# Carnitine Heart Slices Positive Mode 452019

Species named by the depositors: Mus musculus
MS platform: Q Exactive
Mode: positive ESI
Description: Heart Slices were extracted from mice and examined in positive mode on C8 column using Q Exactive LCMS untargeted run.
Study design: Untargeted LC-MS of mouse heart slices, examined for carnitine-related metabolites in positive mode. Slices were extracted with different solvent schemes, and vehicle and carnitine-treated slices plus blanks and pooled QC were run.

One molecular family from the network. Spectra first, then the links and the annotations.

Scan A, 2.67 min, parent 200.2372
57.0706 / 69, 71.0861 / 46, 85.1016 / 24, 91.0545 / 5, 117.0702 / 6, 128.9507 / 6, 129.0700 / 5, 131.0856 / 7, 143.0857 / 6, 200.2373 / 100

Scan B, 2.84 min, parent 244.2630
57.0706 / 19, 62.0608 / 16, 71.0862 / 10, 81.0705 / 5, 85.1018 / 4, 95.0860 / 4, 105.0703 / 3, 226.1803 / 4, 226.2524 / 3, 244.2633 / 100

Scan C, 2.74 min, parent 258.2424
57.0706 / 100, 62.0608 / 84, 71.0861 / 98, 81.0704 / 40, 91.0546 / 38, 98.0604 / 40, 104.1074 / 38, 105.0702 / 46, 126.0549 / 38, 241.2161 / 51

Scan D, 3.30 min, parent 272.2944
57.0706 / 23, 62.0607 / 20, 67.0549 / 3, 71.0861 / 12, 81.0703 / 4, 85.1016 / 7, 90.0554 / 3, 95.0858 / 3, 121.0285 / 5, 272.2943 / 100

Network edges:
C vs B: delta m/z 13.9794, +O -H2
D vs B: delta m/z 28.0313, +C2H4
B vs A: delta m/z 44.0259, +C2H4O

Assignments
C: Peaks explained: 241.2161 C15H29O2+, 105.0702 C8H9+, 81.0704 C6H9+, 71.0861 C5H11+, 62.0608 C2H8NO+, 57.0706 C4H9+. Lipid: NAE 13:0 (C15H31NO2, [M+H]+).
B: Ion C15H34NO+, likely [M+H]+ of C15H33NO; structure open.
D: Ion C17H38NO+, likely [M+H]+ of C17H37NO; structure open.
A: The ion is C13H30N+.
